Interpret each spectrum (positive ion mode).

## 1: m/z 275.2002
275.2003 999 C18H27O2+ precursor
257.1899 116 C18H25O+ loss of H2O
239.1837 73
221.1537 94 C14H21O2+ loss of C4H6
175.1482 114 C13H19+
173.1324 71 C13H17+
163.1118 76 C11H15O+
161.1326 119 C12H17+
159.1170 94 C12H15+
149.0963 84 C10H13O+
147.1169 286 C11H15+
145.1013 131 C11H13+
135.1169 90 C10H15+
133.1012 469 C10H13+
131.0856 106 C10H11+
121.1013 133 C9H13+
119.0856 343 C9H11+
109.1013 109 C8H13+
107.0856 166 C8H11+
105.0700 332 C8H9+
95.0856 161 C7H11+
93.0700 145 C7H9+
91.0543 181 C7H7+
81.0701 178 C6H9+
79.0545 122 C6H7+
69.0703 102 C5H9+
67.0546 110 C5H7+
55.0548 74 C4H7+
Interpretation: The ion is C18H27O2+. Likely class: Fatty Acyls. Confidence 1.00. Elutes at 215 s.

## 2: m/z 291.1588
291.1586 439 C17H23O4+ precursor
273.1848 114
273.1489 119 C17H21O3+ loss of H2O
246.1570 183
245.1537 999 C16H21O2+ loss of CH2O2
245.0695 60
227.1434 223 C16H19O+ loss of CH2O2 + H2O
217.1584 108 C15H21O+ loss of C2H2O3
199.1479 63 C15H19+ loss of C2H4O4
185.1328 55 C14H17+
175.1120 65 C12H15O+
159.1171 67 C12H15+
149.0965 58 C10H13O+
147.1171 68 C11H15+
145.1012 68 C11H13+
139.0756 84 C8H11O2+
124.0476 57
123.0802 59 C8H11O+
123.0441 705 C7H7O2+
119.0856 63 C9H11+
107.0856 134 C8H11+
97.0649 122 C6H9O+
95.0856 68 C7H11+
95.0492 60 C6H7O+
93.0699 83 C7H9+
85.0649 74 C5H9O+
81.0701 95 C6H9+
67.0547 57 C5H7+
Interpretation: The ion is C17H23O4+. Confidence 0.99. Elutes at 223 s.

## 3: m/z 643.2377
418.1578 87
417.1545 401 C22H25O8+
387.1440 96 C21H23O7+
385.1291 51 C21H21O7+
337.1065 62 C20H17O5+
263.0912 108 C14H15O5+
235.0964 100 C13H15O4+
233.0811 120 C13H13O4+
225.0759 105 C11H13O5+
219.1012 51 C13H15O3+
209.0804 42 C11H13O4+
208.0726 42
207.0654 59 C11H11O4+
205.0861 77 C12H13O3+
192.0739 76
191.0703 631 C11H11O3+
182.0530 91
181.0495 851 C9H9O4+
173.0597 213 C11H9O2+
168.0738 109
167.0704 999 C9H11O3+
165.0550 49 C9H9O3+
163.0755 57 C10H11O2+
161.0596 54 C10H9O2+
145.0648 49 C10H9O+
137.0597 63 C8H9O2+
131.0492 78 C9H7O+
107.0493 49 C7H7O+
Interpretation: Likely formula C33H38O13 ([M+H]+, ion C33H39O13+). Confidence 0.89. Elutes at 224 s.

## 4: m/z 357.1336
357.1320 366 C20H21O6+ precursor
339.1238 205 C20H19O5+ loss of H2O
327.1222 287 C19H19O5+ loss of CH2O
325.1067 226 C19H17O5+ loss of CH4O
321.1122 359 C20H17O4+ loss of 2 H2O
308.1008 229
307.0960 707 C19H15O4+ loss of CH6O2
295.1902 212
289.0852 285 C19H13O3+ loss of CH8O3
277.0857 227 C18H13O3+ loss of C2H8O3
247.0760 224 C17H11O2+
203.0706 232 C12H11O3+
177.0547 226 C10H9O3+
175.0757 261 C11H11O2+
167.0705 311 C9H11O3+
165.0547 303 C9H9O3+
161.0601 342 C10H9O2+
153.0909 215 C9H13O2+
151.0390 239 C8H7O3+
149.0600 224 C9H9O2+
137.0599 999 C8H9O2+
125.0964 307 C8H13O+
109.1013 293 C8H13+
107.0857 294 C8H11+
95.0856 720 C7H11+
93.0700 206 C7H9+
81.0702 201 C6H9+
67.0547 217 C5H7+
Interpretation: The ion is C20H21O6+. Confidence 1.00. Elutes at 225 s.

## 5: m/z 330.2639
295.2256 487 C18H31O3+ loss of H2O + NH3
277.2157 999 C18H29O2+ loss of 2 H2O + NH3
213.1480 262 C12H21O3+
195.1378 822
189.1122 316 C9H17O4+
173.1175 865 C9H17O3+
155.1069 309 C9H15O2+
151.1118 288 C10H15O+
149.1326 627 C11H17+
147.1168 271 C11H15+
135.1169 433 C10H15+
133.1012 352 C10H13+
125.0961 376 C8H13O+
121.1012 381 C9H13+
121.0284 436 C7H5O2+
119.0855 263 C9H11+
111.0805 322 C7H11O+
109.1012 638 C8H13+
107.0856 507 C8H11+
99.0805 373 C6H11O+
97.1012 279 C7H13+
95.0856 653 C7H11+
93.0699 528 C7H9+
83.0857 460 C6H11+
81.0701 756 C6H9+
79.0545 270 C6H7+
71.0859 317 C5H11+
67.0546 590 C5H7+
Interpretation: Likely formula C18H32O4 ([M+NH4]+, ion C18H36NO4+). Confidence 0.97. Elutes at 226 s.

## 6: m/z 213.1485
195.1379 117 C12H19O2+ loss of H2O
177.1274 94 C12H17O+ loss of 2 H2O
159.1169 259 C12H15+ loss of 3 H2O
150.1359 70
149.1325 510 C11H17+ loss of CH2O2 + H2O
135.1167 267 C10H15+ loss of C2H6O3
133.1012 260 C10H13+ loss of C2H8O3
131.0855 132 C10H11+ loss of C2H10O3
123.1168 84 C9H15+ loss of C3H6O3
121.1012 202 C9H13+ loss of C3H8O3
117.0699 140 C9H9+ loss of C3H12O3
111.0804 108 C7H11O+
107.0855 365 C8H11+
105.0699 59 C8H9+
97.0648 160 C6H9O+
95.0855 282 C7H11+
93.0699 661 C7H9+
91.0543 178 C7H7+
85.0649 61 C5H9O+
83.0857 273 C6H11+
83.0493 67 C5H7O+
82.0734 64
81.0701 999 C6H9+
79.0544 253 C6H7+
71.0495 70 C4H7O+
69.0702 221 C5H9+
67.0546 667 C5H7+
55.0547 97 C4H7+
Interpretation: The ion is C12H21O3+. Confidence 1.00. Elutes at 227 s.

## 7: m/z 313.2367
295.2259 435 C18H31O3+ loss of H2O
277.2157 999 C18H29O2+ loss of 2 H2O
195.1379 296 C12H19O2+
165.1274 317 C11H17O+
151.1118 320 C10H15O+
149.1325 536 C11H17+
147.1168 401 C11H15+
139.1118 284 C9H15O+
135.1167 381 C10H15+
133.1011 377 C10H13+
125.0961 252 C8H13O+
121.1011 369 C9H13+
119.0855 252 C9H11+
111.0805 444 C7H11O+
109.1012 497 C8H13+
107.0855 453 C8H11+
99.0805 341 C6H11O+
97.1012 239 C7H13+
97.0648 283 C6H9O+
95.0855 538 C7H11+
93.0699 601 C7H9+
83.0857 455 C6H11+
81.0700 759 C6H9+
79.0544 285 C6H7+
71.0858 373 C5H11+
69.0702 332 C5H9+
67.0546 650 C5H7+
55.0548 236 C4H7+
Interpretation: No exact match. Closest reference: FA 18:2;O3 ([M+H-H2O]+ 311.2217), shifted by +2.0157 (+H2). That gives C18H33O4+. Suggests two more hydrogens (a reduced form). Treat the relationship as a lead only. Elutes at 227 s.

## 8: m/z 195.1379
195.1378 290 C12H19O2+ precursor
177.1274 148 C12H17O+ loss of H2O
159.1169 231 C12H15+ loss of 2 H2O
151.1118 57 C10H15O+ loss of C2H4O
149.1325 308 C11H17+ loss of CH2O2
135.1167 389 C10H15+ loss of C2H4O2
133.1012 380 C10H13+ loss of C2H6O2
131.0855 141 C10H11+ loss of C2H8O2
121.1012 133 C9H13+ loss of C3H6O2
121.0649 67 C8H9O+ loss of C4H10O
117.0699 155 C9H9+ loss of C3H10O2
111.0804 77 C7H11O+ loss of C5H8O
107.0855 317 C8H11+ loss of C4H8O2
105.0699 87 C8H9+ loss of C4H10O2
97.0648 141 C6H9O+ loss of C6H10O
95.0855 305 C7H11+
93.0699 639 C7H9+
91.0543 286 C7H7+
83.0857 179 C6H11+
83.0493 94 C5H7O+
82.0733 69
81.0700 999 C6H9+
81.0337 110 C5H5O+
79.0544 286 C6H7+
71.0494 62 C4H7O+
69.0702 186 C5H9+
67.0546 577 C5H7+
55.0547 108 C4H7+
Interpretation: The ion is C12H19O2+. Confidence 1.00. Elutes at 228 s.

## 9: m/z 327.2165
309.2043 374
291.1952 985 C18H27O3+ loss of 2 H2O
273.1846 514 C18H25O2+ loss of 3 H2O
157.1225 561
153.0910 773 C9H13O2+
151.1118 888 C10H15O+
139.1117 533 C9H15O+
137.0967 278 C9H13O+
137.0598 498
135.0805 743 C9H11O+
131.0857 294 C10H11+
125.0962 718 C8H13O+
123.0805 713 C8H11O+
121.1011 460 C9H13+
119.0858 366 C9H11+
109.1014 302 C8H13+
107.0856 827 C8H11+
105.0700 337 C8H9+
99.0806 659 C6H11O+
97.1013 351 C7H13+
97.0648 269 C6H9O+
95.0856 691 C7H11+
93.0700 999 C7H9+
81.0701 608 C6H9+
79.0545 435 C6H7+
71.0859 626
69.0702 349 C5H9+
67.0546 372 C5H7+
Interpretation: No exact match. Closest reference: FA 18:2;O3 ([M+H-H2O]+ 311.2217), shifted by +15.9949 (+O). That gives C18H31O5+. The link is tentative. Elutes at 231 s.

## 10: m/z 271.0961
271.0963 999 C16H15O4+ precursor
243.1015 74 C15H15O3+ loss of CO
242.0942 71 C15H14O3+•
239.0703 141 C15H11O3+ loss of CH4O
228.0781 56
221.0599 211 C15H9O2+ loss of CH6O2
212.0801 136
211.0755 617 C14H11O2+ loss of C2H4O2
210.0679 47
207.0443 67
196.0517 43
193.0642 197 C14H9O+ loss of C2H6O3
184.0840 68
183.0806 540 C13H11O+ loss of C3H4O3
181.0650 100 C13H9O+ loss of C3H6O3
166.0735 63
165.0701 566 C13H9+
155.0857 135 C12H11+
153.0701 132 C12H9+
149.0600 44 C9H9O2+
141.0695 48 C11H9+
137.0602 58 C8H9O2+
121.0648 48 C8H9O+
119.0493 162 C8H7O+
95.0858 44
95.0492 39 C6H7O+
91.0543 117 C7H7+
55.0184 45 C3H3O+
Interpretation: The ion is C16H15O4+. Confidence 1.00. Elutes at 232 s.

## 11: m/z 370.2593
337.1071 180
335.2211 125 C20H31O4+ loss of H2O + NH3
318.2143 179
317.2108 659 C20H29O3+ loss of 2 H2O + NH3
307.1898 80 C18H27O4+ loss of C2H9NO
299.2000 174 C20H27O2+ loss of H9NO3
289.2160 161 C19H29O2+ loss of CH7NO3
272.2088 88
271.2054 433 C19H27O+ loss of CH9NO4
254.1977 81
253.1953 277 C19H25+
247.1695 107
243.2109 78 C18H27+
211.1483 249
209.1172 130 C12H17O3+
201.1637 254 C15H21+
177.0547 96 C10H9O3+
167.0703 100 C9H11O3+
155.0859 80 C12H11+
147.1168 83 C11H15+
133.1013 110 C10H13+
123.1169 257 C9H15+
121.1012 89 C9H13+
121.0285 999 C7H5O2+
109.1012 96 C8H13+
107.0855 111 C8H11+
93.0699 130 C7H9+
81.0702 77 C6H9+
Interpretation: Likely formula C20H32O5 ([M+NH4]+, ion C20H36NO5+). Confidence 0.98. Elutes at 233 s.

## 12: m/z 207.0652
207.0654 999 C11H11O4+ precursor
192.0418 121 C10H8O4+•
180.0737 42
179.0704 377 C10H11O3+ loss of CO
177.0910 34
177.0549 34 C10H9O3+ loss of CH2O
174.0312 43 C10H6O3+•
165.1138 72
165.0501 35
164.0469 295 C9H8O3+•
151.0755 216 C9H11O2+ loss of C2O2
149.0600 75 C9H9O2+ loss of C2H2O2
149.0235 40 C8H5O3+ loss of C3H6O
148.0472 31
147.0441 286 C9H7O2+ loss of C2H4O2
143.9969 133
136.0520 110 C8H8O2+•
133.0648 34 C9H9O+ loss of C2H2O3
125.9863 57
123.0804 37 C8H11O+ loss of C3O3
123.0442 39 C7H7O2+ loss of C4H4O2
121.0648 53 C8H9O+ loss of C3H2O3
119.0493 262 C8H7O+ loss of C3H4O3
102.9702 52
93.0700 60 C7H9+
91.0543 136 C7H7+
84.9599 347
55.0184 31 C3H3O+
Interpretation: Likely formula C11H10O4 ([M+H]+, ion C11H11O4+). Confidence 0.96. Elutes at 234 s.

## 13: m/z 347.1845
347.1833 999 C20H27O5+ precursor
330.1776 90
329.1744 433 C20H25O4+ loss of H2O
293.2098 79
275.2003 79 C18H27O2+ loss of C2O3
201.0910 132 C13H13O2+
177.1276 55 C12H17O+
147.1167 49 C11H15+
141.0911 54 C8H13O2+
139.1120 52 C9H15O+
133.1013 56 C10H13+
125.0961 59 C8H13O+
123.0805 87 C8H11O+
121.1012 73 C9H13+
121.0285 49 C7H5O2+
109.1013 67 C8H13+
107.0856 76 C8H11+
99.0807 58 C6H11O+
97.0649 49 C6H9O+
95.0857 124 C7H11+
93.0700 106 C7H9+
85.0649 49 C5H9O+
83.0857 52 C6H11+
81.0701 136 C6H9+
71.0859 53 C5H11+
69.0702 61 C5H9+
67.0546 103 C5H7+
55.0548 49 C4H7+
Interpretation: The ion is C20H27O5+. Confidence 0.95. Elutes at 234 s.

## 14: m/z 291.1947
291.1945 555 C18H27O3+ precursor
274.1871 189
273.1848 999 C18H25O2+ loss of H2O
255.1757 193 C18H23O+ loss of 2 H2O
245.1898 260 C17H25O+ loss of CH2O2
163.1113 158 C11H15O+
161.0964 311 C11H13O+
159.1167 161 C12H15+
149.0960 201 C10H13O+
147.1171 182 C11H15+
147.0807 160 C10H11O+
145.1012 249 C11H13+
137.0960 145 C9H13O+
135.0807 133 C9H11O+
133.1012 245 C10H13+
131.0855 355 C10H11+
123.0803 309 C8H11O+
119.0855 388 C9H11+
109.1014 158 C8H13+
109.0648 144 C7H9O+
107.0857 310 C8H11+
105.0699 232 C8H9+
95.0856 321 C7H11+
93.0700 243 C7H9+
91.0544 163 C7H7+
81.0700 240 C6H9+
79.0545 183 C6H7+
67.0546 188 C5H7+
Interpretation: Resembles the [M+H-2H2O]+ spectrum of FA 18:2;O3 (m/z 293.2111); the precursor differs by -H2. That gives C18H27O3+. The link is tentative. May be an in-source fragment of scan 9. Elutes at 234 s.

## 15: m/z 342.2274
307.1899 621 C18H27O4+ loss of H2O + NH3
289.1793 537 C18H25O3+ loss of 2 H2O + NH3
280.2269 245 C17H30NO2+ loss of CH2O3
271.1693 187 C18H23O2+ loss of H9NO3
210.1206 171
209.1172 999 C12H17O3+
191.1067 357
177.1275 413 C12H17O+
169.0860 937 C9H13O3+
163.1119 194 C11H15O+
155.1066 171 C9H15O2+
153.0910 170 C9H13O2+
151.0755 760 C9H11O2+
145.1014 254 C11H13+
137.0598 281 C8H9O2+
133.0649 190 C9H9O+
123.0804 521 C8H11O+
119.0854 195 C9H11+
107.0491 234 C7H7O+
105.0700 485 C8H9+
99.0805 504 C6H11O+
97.0648 172 C6H9O+
95.0856 330 C7H11+
93.0699 205 C7H9+
81.0700 185 C6H9+
79.0545 161 C6H7+
71.0859 532 C5H11+
67.0547 178 C5H7+
Interpretation: The ion is C18H32NO5+. Confidence 1.00. Elutes at 235 s.

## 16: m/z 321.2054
321.2041 999 C19H29O4+ precursor
303.1939 117 C19H27O3+ loss of H2O
289.0857 79
285.1839 81 C19H25O2+ loss of 2 H2O
276.2025 70
275.2000 281 C18H27O2+ loss of CH2O2
257.1899 145 C18H25O+ loss of CH2O2 + H2O
257.1534 63 C17H21O2+ loss of C2H8O2
229.1594 159 C16H21O+ loss of C3H8O3
173.1327 259 C13H17+
171.1171 68 C13H15+
167.1065 110 C10H15O2+
159.1177 99 C12H15+
149.0963 104 C10H13O+
147.1172 76 C11H15+
135.0804 64 C9H11O+
123.0804 66 C8H11O+
121.1011 99 C9H13+
109.1012 108 C8H13+
107.0857 122 C8H11+
99.0805 72 C6H11O+
97.0648 66 C6H9O+
95.0854 172 C7H11+
95.0494 73 C6H7O+
93.0699 89 C7H9+
85.0649 93 C5H9O+
81.0700 99 C6H9+
71.0495 63 C4H7O+
Interpretation: Likely formula C19H28O4 ([M+H]+, ion C19H29O4+). Confidence 0.91. Elutes at 236 s.
Ranked candidates for C19H28O4 [M+H]+: 8% CC1(C(=O)O)CCCC2(C)C3CCC4(O)CC3(CCC12)CC4=O; 3% CC1(C(=O)O)CCCC2(C)C3=C(CCC12)C1OCCOC1CC3; 89% not listed

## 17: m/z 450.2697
416.2361 76
415.2326 298 C21H35O8+ loss of H2O + NH3
398.2246 37
397.2218 134 C21H33O7+ loss of 2 H2O + NH3
246.1416 134
245.1382 999 C12H21O5+
228.1312 111
227.1279 757 C12H19O4+
190.1153 53
189.1121 579 C9H17O4+
171.1015 154 C9H15O3+
153.0909 53 C9H13O2+
143.1066 34
135.0805 49 C9H11O+
126.0993 41
125.0961 514 C8H13O+
109.1012 30
107.0855 85 C8H11+
98.1045 21
97.1012 305 C7H13+
93.0699 24
83.0857 72 C6H11+
81.0701 30
79.0543 24
69.0339 21
67.0546 54 C5H7+
57.0340 29
55.0547 49 C4H7+
Interpretation: Best ion formula, uncertain: C21H40NO9+. Elutes at 236 s.

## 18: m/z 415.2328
415.2343 349 C21H35O8+ precursor
397.2224 84 C21H33O7+ loss of H2O
227.1280 356 C12H19O4+
209.1171 54 C12H17O3+
190.1154 73
189.1121 630 C9H17O4+
171.1017 133 C9H15O3+
167.0701 54 C9H11O3+
155.1064 62 C9H15O2+
153.0909 98 C9H13O2+
143.1066 66 C8H15O2+
135.0804 95 C9H11O+
127.1117 57 C8H15O+
126.0995 81
125.0961 999 C8H13O+
111.0803 55 C7H11O+
109.1012 64 C8H13+
107.0856 229 C8H11+
98.1044 49
97.1012 766 C7H13+
93.0699 74 C7H9+
83.0857 270 C6H11+
81.0700 81 C6H9+
79.0545 93 C6H7+
69.0702 58 C5H9+
69.0338 79 C4H5O+
67.0546 108 C5H7+
55.0547 173 C4H7+
Interpretation: The ion is C21H35O8+. Confidence 0.94. Elutes at 236 s.

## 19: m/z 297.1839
297.1844 999 C20H25O2+ precursor
283.1646 34
282.1610 152 C19H22O2+•
252.1828 54
251.1794 232 C19H23+ loss of CH2O2
237.1620 73
236.1560 163 C18H20+•
209.1326 77 C16H17+ loss of C4H8O2
196.1216 27
195.1168 139 C15H15+
183.1169 23 C14H15+
181.1012 26 C14H13+
169.1012 41 C13H13+
157.1013 50 C12H13+
146.1046 63
145.1012 548 C11H13+
143.0857 20
133.1012 30 C10H13+
131.0856 49 C10H11+
125.0961 24 C8H13O+
121.1012 23 C9H13+
119.0856 48 C9H11+
111.0804 18
109.1012 24 C8H13+
107.0855 54 C8H11+
95.0856 57 C7H11+
93.0699 63 C7H9+
81.0701 32 C6H9+
Interpretation: The ion is C20H25O2+. Confidence 1.00. Elutes at 237 s.

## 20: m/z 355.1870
355.1881 659 C20H28NaO4+ precursor
338.1797 301
337.1765 999 C20H26NaO3+ loss of H2O
323.0907 273
322.1165 192
321.2066 138
295.0959 124
293.1742 133 C17H25O4+ loss of C3H3Na
290.0886 139
275.2001 136 C18H27O2+ loss of C2HNaO2
168.1385 213
159.1169 121 C12H15+
153.0910 143 C9H13O2+
149.0961 127 C10H13O+
147.1168 130 C11H15+
145.1012 152 C11H13+
133.1012 159 C10H13+
125.0961 188 C8H13O+
123.0804 191 C8H11O+
121.1010 151 C9H13+
109.1013 276 C8H13+
107.0855 210 C8H11+
99.0805 196 C6H11O+
95.0855 429 C7H11+
95.0493 132 C6H7O+
93.0699 134 C7H9+
81.0701 289 C6H9+
67.0546 148 C5H7+
Interpretation: Likely formula C20H28O4 ([M+Na]+, ion C20H28NaO4+). Confidence 0.98. Elutes at 237 s.

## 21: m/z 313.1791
313.1792 999 C20H25O3+ precursor
268.1776 20
267.1741 88 C19H23O+ loss of CH2O2
252.1507 44
211.1117 34 C15H15O+
197.0961 30 C14H13O+
186.0994 36
185.0962 251 C13H13O+
171.1166 19
160.0839 81
159.0806 727 C11H11O+
157.1013 73 C12H13+
147.1168 17
145.0648 45 C10H9O+
131.0856 20
121.1014 19
109.1012 18
107.0856 30 C8H11+
95.0856 35 C7H11+
93.0699 25
81.0700 29 C6H9+
69.0702 18
67.0546 16
Interpretation: The ion is C20H25O3+. Confidence 1.00. Elutes at 239 s.

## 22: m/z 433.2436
416.2370 90
415.2331 347 C21H35O8+ loss of H2O
398.2254 49
397.2221 186 C21H33O7+ loss of 2 H2O
246.1427 51
245.1383 399 C12H21O5+
229.1433 89 C12H21O4+
228.1313 148
227.1280 999 C12H19O4+
190.1157 58
189.1122 621 C9H17O4+
171.1017 143 C9H15O3+
153.0912 65 C9H13O2+
143.1067 37
135.0805 71 C9H11O+
126.0996 56
125.0962 674 C8H13O+
123.0806 60 C8H11O+
109.1013 84 C8H13+
107.0856 142 C8H11+
97.1013 458 C7H13+
95.0855 36
83.0857 142 C6H11+
81.0700 52 C6H9+
79.0545 44 C6H7+
69.0338 40 C4H5O+
67.0546 101 C5H7+
55.0548 101 C4H7+
Interpretation: Best ion formula, uncertain: C21H37O9+. Elutes at 239 s.

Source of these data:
Species: Mus musculus
MS platform: Q Exactive
Study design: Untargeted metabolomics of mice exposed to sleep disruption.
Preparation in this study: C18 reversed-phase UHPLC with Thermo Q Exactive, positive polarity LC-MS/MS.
Strain: C57BL/6N
Treatment: sleep disruption (group not specified)
Method: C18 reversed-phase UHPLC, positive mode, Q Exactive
Study: ONR MouseStudy
